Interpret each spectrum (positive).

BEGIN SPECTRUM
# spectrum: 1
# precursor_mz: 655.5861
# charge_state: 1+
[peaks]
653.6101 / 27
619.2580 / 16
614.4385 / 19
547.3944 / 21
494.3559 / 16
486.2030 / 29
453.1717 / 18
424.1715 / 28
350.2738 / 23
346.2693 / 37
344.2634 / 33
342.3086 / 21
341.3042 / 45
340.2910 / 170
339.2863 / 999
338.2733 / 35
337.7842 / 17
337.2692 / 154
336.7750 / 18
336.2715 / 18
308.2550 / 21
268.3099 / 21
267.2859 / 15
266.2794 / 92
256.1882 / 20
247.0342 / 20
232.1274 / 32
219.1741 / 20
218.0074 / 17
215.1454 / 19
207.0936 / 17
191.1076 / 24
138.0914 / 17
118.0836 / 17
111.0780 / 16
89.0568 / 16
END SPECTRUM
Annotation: Composition C38H80NaO6+; not identified further. (p = 0.91). Retention time: 409 s.
Peaks: 341.3042 C21H41O3+

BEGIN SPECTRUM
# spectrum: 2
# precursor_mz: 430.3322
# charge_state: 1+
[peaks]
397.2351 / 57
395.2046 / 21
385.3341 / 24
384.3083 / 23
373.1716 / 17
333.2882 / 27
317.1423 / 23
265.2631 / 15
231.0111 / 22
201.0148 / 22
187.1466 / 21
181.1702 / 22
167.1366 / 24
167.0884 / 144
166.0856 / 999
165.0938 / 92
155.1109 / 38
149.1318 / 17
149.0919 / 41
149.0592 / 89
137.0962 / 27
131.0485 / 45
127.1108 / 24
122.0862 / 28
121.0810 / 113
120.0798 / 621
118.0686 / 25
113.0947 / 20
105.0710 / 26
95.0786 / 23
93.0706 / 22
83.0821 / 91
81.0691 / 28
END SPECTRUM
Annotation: Ion C27H44NO3+, likely [M+H]+ of C27H43NO3; structure open. Class: Carboxylic acids and derivatives. (p = 0.95). Retention time: 418 s.
Peaks: 166.0856 C9H12NO2+; 149.0592 C9H9O2+; 131.0485 C9H7O+; 120.0798 C8H10N+

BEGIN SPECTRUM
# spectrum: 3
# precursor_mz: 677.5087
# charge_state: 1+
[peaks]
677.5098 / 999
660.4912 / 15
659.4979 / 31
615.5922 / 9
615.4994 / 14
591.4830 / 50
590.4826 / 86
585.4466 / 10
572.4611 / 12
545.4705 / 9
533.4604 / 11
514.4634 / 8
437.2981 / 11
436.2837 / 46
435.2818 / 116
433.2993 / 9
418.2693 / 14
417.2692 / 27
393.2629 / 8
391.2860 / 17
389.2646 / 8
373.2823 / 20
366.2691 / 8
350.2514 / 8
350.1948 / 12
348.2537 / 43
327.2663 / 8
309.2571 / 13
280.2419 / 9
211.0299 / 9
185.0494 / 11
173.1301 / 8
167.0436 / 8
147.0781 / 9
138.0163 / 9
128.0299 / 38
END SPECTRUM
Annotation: Ion C37H70N2NaO7+, likely [M+Na]+ of C37H70N2O7; structure open. (p = 0.93). Retention time: 543 s.
Possible structures for C37H70N2O7 [M+Na]+ (probability): 48% CC(C)CCCCCCCCCCCC(=O)OC(CCCCCCCCCCCC(C)C)CC(=O)NCC(=O)NC(CO)C(=O)O; 7% NAGlySer 15:0/17:0, CCCCCCCCCCCCCCC(=O)OC(CCCCCCCC)CCCCCCCC(=O)NCC(=O)NC(CO)C(=O)O; 5% CCCC(C)CCCCCCCCCC(CC(=O)NCC(=O)NC(CO)C(=O)O)OC(=O)CCCCCCCCCCCC(C)C; 40% not listed
Peaks: 677.5098 C37H70N2NaO7+ precursor; 659.4979 C37H68N2NaO6+; 572.4611 C34H63NNaO4+; 533.4604 C31H62N2NaO3+; 435.2818 C22H40N2NaO5+; 433.2993 C23H42N2NaO4+; 418.2693 C23H39NaO5+•; 417.2692 C22H38N2NaO4+; 393.2629 C23H37O5+; 373.2823 C21H38N2NaO2+; 350.2514 C17H36NO6+; 350.1948 C19H28NO5+; 348.2537 C21H34NO3+; 309.2571 C23H33+; 167.0436 C7H7N2O3+; 147.0781 C8H12NaO+; 138.0163 C4H5NNaO3+

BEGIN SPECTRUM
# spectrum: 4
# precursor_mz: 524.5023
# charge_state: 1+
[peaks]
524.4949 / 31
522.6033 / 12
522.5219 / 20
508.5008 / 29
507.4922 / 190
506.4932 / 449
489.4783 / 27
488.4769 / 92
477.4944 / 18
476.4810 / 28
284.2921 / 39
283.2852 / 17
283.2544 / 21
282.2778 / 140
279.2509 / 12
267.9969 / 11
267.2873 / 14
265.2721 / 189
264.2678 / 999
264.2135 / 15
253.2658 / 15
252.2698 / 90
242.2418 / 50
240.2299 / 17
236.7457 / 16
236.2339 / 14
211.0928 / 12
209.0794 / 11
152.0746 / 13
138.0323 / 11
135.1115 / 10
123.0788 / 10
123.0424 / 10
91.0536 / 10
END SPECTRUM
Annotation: Level 3: Cer 18:1;O2/15:0 | C33H65NO3 | [M+H]+. Retention time: 552 s.
Peaks: 506.4932 C33H64NO2+; 282.2778 C18H36NO+; 264.2678 C18H34N+

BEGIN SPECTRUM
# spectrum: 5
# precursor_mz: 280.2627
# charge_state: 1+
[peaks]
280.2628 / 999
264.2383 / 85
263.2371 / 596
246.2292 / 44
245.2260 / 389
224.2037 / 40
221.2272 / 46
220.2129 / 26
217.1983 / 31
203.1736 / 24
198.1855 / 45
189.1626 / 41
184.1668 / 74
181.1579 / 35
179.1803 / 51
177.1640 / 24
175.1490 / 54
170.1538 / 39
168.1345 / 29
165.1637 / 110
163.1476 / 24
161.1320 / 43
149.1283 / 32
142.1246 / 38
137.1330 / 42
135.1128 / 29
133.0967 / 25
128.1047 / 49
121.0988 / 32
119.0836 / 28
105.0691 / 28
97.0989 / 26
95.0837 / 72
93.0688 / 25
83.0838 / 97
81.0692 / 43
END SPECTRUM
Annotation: Composition C18H34NO+; not identified further. (p = 0.99). Retention time: 352 s.
Peaks: 280.2628 C18H34NO+ precursor; 263.2371 C18H31O+; 245.2260 C18H29+; 198.1855 C12H24NO+; 181.1579 C12H21O+; 177.1640 C13H21+; 170.1538 C10H20NO+; 165.1637 C12H21+; 137.1330 C10H17+; 105.0691 C8H9+; 93.0688 C7H9+; 81.0692 C6H9+

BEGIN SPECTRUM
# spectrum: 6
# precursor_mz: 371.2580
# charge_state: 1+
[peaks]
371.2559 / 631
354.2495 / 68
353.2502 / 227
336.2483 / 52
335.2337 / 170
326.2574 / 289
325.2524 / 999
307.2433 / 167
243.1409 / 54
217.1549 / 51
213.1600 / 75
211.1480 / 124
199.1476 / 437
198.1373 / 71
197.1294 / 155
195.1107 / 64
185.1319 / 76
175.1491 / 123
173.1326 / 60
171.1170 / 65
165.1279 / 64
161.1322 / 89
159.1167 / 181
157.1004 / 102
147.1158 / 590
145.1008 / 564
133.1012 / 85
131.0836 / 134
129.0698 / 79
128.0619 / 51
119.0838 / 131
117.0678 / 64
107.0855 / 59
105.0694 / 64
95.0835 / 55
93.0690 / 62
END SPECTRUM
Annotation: Composition C24H35O3+; not identified further. Class: Steroids and steroid derivatives. (p = 1.00). Retention time: 240 s.
Peaks: 371.2559 C24H35O3+ precursor; 335.2337 C24H31O+; 325.2524 C23H33O+; 211.1480 C16H19+; 199.1476 C15H19+; 185.1319 C14H17+; 173.1326 C13H17+; 171.1170 C13H15+; 161.1322 C12H17+; 159.1167 C12H15+; 157.1004 C12H13+; 147.1158 C11H15+; 145.1008 C11H13+; 133.1012 C10H13+; 129.0698 C10H9+; 107.0855 C8H11+; 105.0694 C8H9+; 93.0690 C7H9+

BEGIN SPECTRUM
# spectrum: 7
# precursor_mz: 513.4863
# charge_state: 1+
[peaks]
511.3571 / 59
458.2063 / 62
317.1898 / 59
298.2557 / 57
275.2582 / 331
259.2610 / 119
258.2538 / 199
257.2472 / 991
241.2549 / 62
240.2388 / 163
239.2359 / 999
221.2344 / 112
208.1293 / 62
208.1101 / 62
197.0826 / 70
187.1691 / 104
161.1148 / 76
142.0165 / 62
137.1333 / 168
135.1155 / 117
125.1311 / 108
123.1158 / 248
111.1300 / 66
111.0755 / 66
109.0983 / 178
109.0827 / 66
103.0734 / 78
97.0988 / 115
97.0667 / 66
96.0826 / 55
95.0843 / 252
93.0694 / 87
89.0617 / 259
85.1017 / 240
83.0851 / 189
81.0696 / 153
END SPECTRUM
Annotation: Composition C32H65O4+; not identified further. (p = 1.00). Retention time: 414 s.
Peaks: 275.2582 C16H35O3+; 259.2610 C16H35O2+; 257.2472 C16H33O2+; 239.2359 C16H31O+; 187.1691 C11H23O2+; 135.1155 C10H15+; 125.1311 C9H17+; 123.1158 C9H15+; 95.0843 C7H11+; 93.0694 C7H9+; 85.1017 C6H13+; 83.0851 C6H11+; 81.0696 C6H9+

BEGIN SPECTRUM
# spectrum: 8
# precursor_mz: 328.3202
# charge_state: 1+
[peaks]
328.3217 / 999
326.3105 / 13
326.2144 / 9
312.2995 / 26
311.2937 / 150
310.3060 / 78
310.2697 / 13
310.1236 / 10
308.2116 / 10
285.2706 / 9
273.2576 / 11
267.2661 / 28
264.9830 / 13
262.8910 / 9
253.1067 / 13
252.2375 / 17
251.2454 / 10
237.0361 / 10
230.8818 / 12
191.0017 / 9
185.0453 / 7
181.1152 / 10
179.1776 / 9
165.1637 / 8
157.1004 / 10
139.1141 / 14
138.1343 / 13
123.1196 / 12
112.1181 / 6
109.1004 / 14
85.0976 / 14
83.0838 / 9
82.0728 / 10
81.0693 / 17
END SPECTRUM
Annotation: Composition C20H42NO2+; not identified further. (p = 1.00). Retention time: 399 s.
Peaks: 328.3217 C20H42NO2+ precursor; 311.2937 C20H39O2+; 267.2661 C18H35O+; 179.1776 C13H23+; 165.1637 C12H21+; 109.1004 C8H13+; 81.0693 C6H9+

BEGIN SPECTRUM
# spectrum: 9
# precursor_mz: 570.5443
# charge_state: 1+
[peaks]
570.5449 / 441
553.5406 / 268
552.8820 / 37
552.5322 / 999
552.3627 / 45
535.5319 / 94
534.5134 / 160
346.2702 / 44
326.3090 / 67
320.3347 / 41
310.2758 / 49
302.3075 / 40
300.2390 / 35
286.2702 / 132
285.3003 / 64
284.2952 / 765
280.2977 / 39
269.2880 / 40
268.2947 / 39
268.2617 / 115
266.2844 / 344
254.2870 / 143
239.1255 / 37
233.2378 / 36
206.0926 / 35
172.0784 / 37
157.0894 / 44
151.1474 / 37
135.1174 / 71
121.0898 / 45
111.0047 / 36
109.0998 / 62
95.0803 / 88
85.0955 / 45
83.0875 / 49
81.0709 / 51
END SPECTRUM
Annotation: Ion C35H72NO4+, likely [M+H]+ of C35H71NO4; structure open. (p = 0.94). Retention time: 560 s.
Peaks: 570.5449 C35H72NO4+ precursor; 552.5322 C35H70NO3+; 284.2952 C18H38NO+; 268.2617 C17H34NO+; 266.2844 C18H36N+; 109.0998 C8H13+

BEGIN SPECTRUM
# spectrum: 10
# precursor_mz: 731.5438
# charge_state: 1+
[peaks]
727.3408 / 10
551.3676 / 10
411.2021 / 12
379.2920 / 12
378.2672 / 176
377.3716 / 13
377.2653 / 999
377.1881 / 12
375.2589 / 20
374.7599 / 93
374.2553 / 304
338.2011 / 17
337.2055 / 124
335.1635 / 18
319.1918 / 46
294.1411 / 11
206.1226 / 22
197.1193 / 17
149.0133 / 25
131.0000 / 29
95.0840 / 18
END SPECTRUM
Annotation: Composition C42H76NaO8+; not identified further. (p = 0.99). Retention time: 360 s.

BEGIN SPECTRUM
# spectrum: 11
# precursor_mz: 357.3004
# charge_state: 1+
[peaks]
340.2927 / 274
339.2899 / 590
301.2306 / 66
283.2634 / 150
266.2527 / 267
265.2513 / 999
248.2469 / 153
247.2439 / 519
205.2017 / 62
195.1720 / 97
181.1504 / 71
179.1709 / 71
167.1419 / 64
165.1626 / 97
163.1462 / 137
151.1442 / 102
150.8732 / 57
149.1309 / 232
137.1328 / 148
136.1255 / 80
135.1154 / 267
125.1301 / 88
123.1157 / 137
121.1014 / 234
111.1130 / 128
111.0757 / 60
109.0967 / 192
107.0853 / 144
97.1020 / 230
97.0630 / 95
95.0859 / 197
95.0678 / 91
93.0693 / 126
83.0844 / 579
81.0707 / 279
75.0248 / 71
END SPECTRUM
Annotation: Ion C21H41O4+, likely [M+H]+ of C21H40O4; structure open. Class: Glycerolipids. (p = 0.95). Retention time: 392 s.
Peaks: 339.2899 C21H39O3+; 283.2634 C18H35O2+; 265.2513 C18H33O+; 167.1419 C11H19O+; 165.1626 C12H21+; 137.1328 C10H17+; 135.1154 C10H15+; 123.1157 C9H15+; 121.1014 C9H13+; 107.0853 C8H11+; 95.0859 C7H11+; 93.0693 C7H9+; 83.0844 C6H11+

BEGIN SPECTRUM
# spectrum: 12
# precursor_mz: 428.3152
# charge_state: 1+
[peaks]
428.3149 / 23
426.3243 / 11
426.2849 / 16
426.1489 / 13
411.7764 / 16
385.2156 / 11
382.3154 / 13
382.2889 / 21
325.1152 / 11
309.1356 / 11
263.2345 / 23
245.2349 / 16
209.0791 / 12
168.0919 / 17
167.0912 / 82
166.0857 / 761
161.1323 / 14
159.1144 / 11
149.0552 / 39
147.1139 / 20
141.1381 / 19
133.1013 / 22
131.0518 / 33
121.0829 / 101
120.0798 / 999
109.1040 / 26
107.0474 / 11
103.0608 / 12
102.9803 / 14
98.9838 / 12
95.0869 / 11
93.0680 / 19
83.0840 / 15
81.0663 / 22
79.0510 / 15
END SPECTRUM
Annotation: [M+H]+ of FA 18:2 amide of phenylalanine, C27H41NO3; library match, given at the level the spectrum supports. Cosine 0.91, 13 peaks. Retention time: 389 s.
Peaks: 428.3149 C27H42NO3+ precursor; 263.2345 C18H31O+; 166.0857 C9H12NO2+; 161.1323 C12H17+; 133.1013 C10H13+; 120.0798 C8H10N+

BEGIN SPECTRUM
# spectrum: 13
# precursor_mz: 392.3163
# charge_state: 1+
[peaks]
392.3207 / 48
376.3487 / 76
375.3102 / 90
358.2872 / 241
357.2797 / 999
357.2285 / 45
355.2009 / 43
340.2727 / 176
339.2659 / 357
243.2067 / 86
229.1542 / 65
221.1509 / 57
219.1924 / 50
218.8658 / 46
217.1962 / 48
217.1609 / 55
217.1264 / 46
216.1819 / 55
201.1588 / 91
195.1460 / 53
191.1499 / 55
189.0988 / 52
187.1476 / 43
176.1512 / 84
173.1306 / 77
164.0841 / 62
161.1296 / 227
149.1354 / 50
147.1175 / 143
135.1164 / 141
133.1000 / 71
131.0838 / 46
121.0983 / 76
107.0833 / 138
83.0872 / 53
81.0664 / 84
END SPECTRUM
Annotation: Composition C24H42NO3+; not identified further. (p = 0.99). Retention time: 323 s.
Possible structures for C24H41NO3 [M+H]+ (probability): 12% CC(CCC(=O)O)C1CCC2C3C(O)CC4CC(N)CCC4(C)C3CCC12C; 88% not listed
Peaks: 358.2872 C24H38O2+•; 357.2797 C24H37O2+; 340.2727 C24H36O+•; 339.2659 C24H35O+; 187.1476 C14H19+; 135.1164 C10H15+; 133.1000 C10H13+

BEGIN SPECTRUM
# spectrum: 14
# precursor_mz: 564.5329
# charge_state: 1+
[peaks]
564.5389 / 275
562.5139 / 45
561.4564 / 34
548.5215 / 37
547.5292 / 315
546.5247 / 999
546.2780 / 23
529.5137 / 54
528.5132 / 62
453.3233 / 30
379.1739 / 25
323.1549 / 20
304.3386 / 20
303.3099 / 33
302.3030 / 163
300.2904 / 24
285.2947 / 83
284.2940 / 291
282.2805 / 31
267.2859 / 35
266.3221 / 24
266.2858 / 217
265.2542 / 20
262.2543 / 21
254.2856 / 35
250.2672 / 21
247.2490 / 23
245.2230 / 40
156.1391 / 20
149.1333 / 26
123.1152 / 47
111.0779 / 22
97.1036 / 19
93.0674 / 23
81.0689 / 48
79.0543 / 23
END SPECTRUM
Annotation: Ion C36H70NO3+, likely [M+H]+ of C36H69NO3; structure open. (p = 0.96). Retention time: 564 s.
Peaks: 564.5389 C36H70NO3+ precursor; 546.5247 C36H68NO2+; 528.5132 C36H66NO+; 302.3030 C18H40NO2+; 284.2940 C18H38NO+; 81.0689 C6H9+

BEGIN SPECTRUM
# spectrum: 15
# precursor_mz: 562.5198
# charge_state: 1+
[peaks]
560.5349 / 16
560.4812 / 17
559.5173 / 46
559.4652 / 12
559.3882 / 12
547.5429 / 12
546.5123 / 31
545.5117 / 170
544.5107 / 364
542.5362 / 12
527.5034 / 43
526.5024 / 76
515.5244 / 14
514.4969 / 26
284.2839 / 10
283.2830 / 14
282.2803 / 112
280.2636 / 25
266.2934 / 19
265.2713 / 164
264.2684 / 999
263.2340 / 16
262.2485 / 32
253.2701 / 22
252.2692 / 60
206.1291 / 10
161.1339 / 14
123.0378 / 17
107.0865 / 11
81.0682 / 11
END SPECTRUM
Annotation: Head-group and chain ions give ceramide: Cer 18:1;O2/18:2, C36H67NO3, [M+H]+. Retention time: 550 s.
Peaks: 264.2684 C18H34N+; 252.2692 C17H34N+

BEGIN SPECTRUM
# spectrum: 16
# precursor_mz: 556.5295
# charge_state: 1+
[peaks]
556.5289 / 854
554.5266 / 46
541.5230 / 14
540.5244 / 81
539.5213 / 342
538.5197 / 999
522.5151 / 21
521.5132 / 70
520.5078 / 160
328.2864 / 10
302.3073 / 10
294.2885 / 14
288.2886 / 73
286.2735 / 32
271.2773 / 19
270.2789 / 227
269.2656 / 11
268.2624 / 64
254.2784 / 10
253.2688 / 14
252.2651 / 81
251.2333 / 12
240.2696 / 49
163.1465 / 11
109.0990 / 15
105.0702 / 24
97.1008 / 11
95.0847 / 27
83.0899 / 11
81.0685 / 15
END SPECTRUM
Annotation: Ion C34H70NO4+, likely [M+H]+ of C34H69NO4; structure open. (p = 0.98). Retention time: 537 s.
Peaks: 556.5289 C34H70NO4+ precursor; 538.5197 C34H68NO3+; 520.5078 C34H66NO2+; 288.2886 C17H38NO2+; 270.2789 C17H36NO+; 268.2624 C17H34NO+

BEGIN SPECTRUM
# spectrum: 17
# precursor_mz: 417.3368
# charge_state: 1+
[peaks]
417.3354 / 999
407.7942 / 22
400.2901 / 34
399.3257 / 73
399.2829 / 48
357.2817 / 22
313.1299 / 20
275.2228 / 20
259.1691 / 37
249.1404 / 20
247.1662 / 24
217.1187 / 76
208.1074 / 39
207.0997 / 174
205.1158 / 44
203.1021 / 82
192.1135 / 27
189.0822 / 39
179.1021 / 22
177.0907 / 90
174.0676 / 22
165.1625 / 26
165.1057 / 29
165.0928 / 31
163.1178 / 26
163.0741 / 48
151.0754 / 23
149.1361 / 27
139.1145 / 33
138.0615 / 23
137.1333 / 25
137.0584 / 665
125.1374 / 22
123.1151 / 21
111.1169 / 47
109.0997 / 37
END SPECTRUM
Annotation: Composition C27H45O3+; not identified further. (p = 0.95). Retention time: 332 s.
Peaks: 417.3354 C27H45O3+ precursor; 399.3257 C27H43O2+; 259.1691 C17H23O2+; 207.0997 C12H15O3+; 177.0907 C11H13O2+; 163.0741 C10H11O2+; 137.0584 C8H9O2+; 111.1169 C8H15+; 109.0997 C8H13+

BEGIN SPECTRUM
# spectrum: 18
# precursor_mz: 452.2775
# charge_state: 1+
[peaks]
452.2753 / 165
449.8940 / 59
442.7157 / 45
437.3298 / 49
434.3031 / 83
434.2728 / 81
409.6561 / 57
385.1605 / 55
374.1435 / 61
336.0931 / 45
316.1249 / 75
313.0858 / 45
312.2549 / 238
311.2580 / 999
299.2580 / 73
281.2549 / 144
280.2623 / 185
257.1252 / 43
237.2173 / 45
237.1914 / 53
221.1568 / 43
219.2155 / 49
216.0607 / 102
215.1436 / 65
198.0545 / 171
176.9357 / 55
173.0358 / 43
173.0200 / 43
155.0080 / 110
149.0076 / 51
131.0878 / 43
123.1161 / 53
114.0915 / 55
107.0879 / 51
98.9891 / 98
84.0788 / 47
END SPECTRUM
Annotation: LPE 16:1, C21H42NO7P, [M+H]+; lysophosphatidylethanolamine by its class-specific fragments. The chain is known only by its carbons and double bonds. Retention time: 263 s.
Peaks: 452.2753 C21H43NO7P+ precursor; 311.2580 C19H35O3+; 299.2580 C18H35O3+; 280.2623 C18H34NO+; 215.1436 C15H19O+; 173.0358 C7H10O3P+; 173.0200 C3H10O6P+; 123.1161 C9H15+; 114.0915 C6H12NO+

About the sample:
Organism or sample type: Homo sapiens
Instrument: maXis
Extract: methanol-water (1:1)
Method: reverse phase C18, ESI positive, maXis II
Clinical group: healthy
Material: feces
Title: twin study
